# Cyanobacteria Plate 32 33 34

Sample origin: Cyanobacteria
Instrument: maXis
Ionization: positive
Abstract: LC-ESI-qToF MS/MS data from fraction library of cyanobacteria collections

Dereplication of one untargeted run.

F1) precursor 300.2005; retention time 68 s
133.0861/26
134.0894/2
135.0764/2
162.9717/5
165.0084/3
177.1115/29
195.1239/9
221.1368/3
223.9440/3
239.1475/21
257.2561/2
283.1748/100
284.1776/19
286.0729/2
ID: Peaks explained: 283.1748 C12H27O7+, 239.1475 C10H23O6+, 133.0861 C6H13O3+. Hexaethylene glycol, OCCOCCOCCOCCOCCOCCO; C12H26O7, [M+NH4]+. No standard was run. (p = 0.94).
Ranked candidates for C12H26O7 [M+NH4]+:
  Hexaethylene glycol, OCCOCCOCCOCCOCCOCCO 94%
  none of these 6%

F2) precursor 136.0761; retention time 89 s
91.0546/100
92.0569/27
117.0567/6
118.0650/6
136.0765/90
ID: Peaks explained: 118.0650 C8H8N+, 91.0546 C7H7+. The ion is C8H10NO+. (p = 1.00)

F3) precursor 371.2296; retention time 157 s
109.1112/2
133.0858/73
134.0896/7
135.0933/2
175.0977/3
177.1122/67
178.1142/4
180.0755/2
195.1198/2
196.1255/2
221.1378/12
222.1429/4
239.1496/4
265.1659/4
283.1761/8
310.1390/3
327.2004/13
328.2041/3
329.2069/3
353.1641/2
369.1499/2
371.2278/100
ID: Fragment formulas: 177.1122 C8H17O4+, 133.0858 C6H13O3+. The ion is C16H35O9+. (p = 1.00)

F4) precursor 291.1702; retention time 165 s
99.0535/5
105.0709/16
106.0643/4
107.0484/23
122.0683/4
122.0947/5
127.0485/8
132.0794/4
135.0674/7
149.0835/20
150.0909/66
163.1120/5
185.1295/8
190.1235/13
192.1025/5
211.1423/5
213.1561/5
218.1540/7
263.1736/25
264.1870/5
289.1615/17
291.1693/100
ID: Fragment formulas: 263.1736 C15H23N2O2+, 190.1235 C12H16NO+, 150.0909 C9H12NO+, 107.0484 C7H7O+. C16H23N2O3+; most likely C16H22N2O3 as [M+H]+. No structure assigned. (p = 0.91).
Ranked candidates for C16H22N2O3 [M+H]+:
  CC(C)CC1NC(=O)C(Cc2ccc(O)cc2)N(C)C1=O (in silico) 13%
  COc1ccc(CC2NC(=O)C(CC(C)C)NC2=O)cc1 (in silico) 3%
  CCC(C)C1NC(=O)C(Cc2ccc(O)cc2)N(C)C1=O (in silico) 3%
  none of these 81%

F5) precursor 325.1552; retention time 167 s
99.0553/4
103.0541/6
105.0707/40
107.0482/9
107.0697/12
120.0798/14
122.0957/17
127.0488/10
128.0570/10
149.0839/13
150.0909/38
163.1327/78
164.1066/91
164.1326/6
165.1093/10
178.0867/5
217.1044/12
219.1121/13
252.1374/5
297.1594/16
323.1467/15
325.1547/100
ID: Main product ions: 297.1594 C18H21N2O2+, 164.1066 C10H14NO+, 150.0909 C9H12NO+, 122.0957 C8H12N+, 120.0798 C8H10N+, 105.0707 C8H9+. C19H21N2O3+; most likely C19H20N2O3 as [M+H]+. No structure assigned. (p = 0.96).
Ranked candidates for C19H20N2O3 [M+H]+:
  Cyclo(Phenylalanyl-N-methyltyrosyl), CN1C(=O)C(Cc2ccccc2)NC(=O)C1Cc1ccc(O)cc1 14%
  none of these 86%

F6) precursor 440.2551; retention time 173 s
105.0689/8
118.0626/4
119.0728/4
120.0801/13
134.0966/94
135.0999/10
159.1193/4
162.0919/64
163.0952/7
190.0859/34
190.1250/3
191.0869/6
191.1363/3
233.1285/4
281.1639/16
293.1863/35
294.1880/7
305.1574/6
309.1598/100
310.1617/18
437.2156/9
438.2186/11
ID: Fragment formulas: 309.1598 C19H21N2O2+, 134.0966 C9H12N+. C25H34N3O4+; most likely C25H33N3O4 as [M+H]+. No structure assigned. (p = 0.98).
Ranked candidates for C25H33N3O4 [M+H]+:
  CC(C)CC(NC(=O)C(Cc1ccccc1)N(C)C(=O)C(N)Cc1ccccc1)C(=O)O (in silico) 16%
  CCC(C)C(NC(=O)C(Cc1ccccc1)N(C)C(=O)C(N)Cc1ccccc1)C(=O)O (in silico) 4%
  none of these 80%

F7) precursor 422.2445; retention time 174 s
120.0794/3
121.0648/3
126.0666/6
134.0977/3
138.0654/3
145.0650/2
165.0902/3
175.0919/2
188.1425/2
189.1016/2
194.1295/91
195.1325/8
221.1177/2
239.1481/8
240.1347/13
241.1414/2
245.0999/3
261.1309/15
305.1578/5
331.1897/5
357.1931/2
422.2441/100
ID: The ion is C25H32N3O3+. This ion alone may not settle the call. (p = 0.94)

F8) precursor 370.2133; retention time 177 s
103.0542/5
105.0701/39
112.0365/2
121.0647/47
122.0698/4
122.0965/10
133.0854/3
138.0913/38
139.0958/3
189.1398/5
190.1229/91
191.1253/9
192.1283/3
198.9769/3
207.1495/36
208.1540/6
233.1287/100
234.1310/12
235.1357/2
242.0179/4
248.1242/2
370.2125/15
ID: Main product ions: 233.1287 C13H17N2O2+, 190.1229 C12H16NO+. C21H28N3O3+; most likely C21H27N3O3 as [M+H]+. No structure assigned. (p = 0.96)
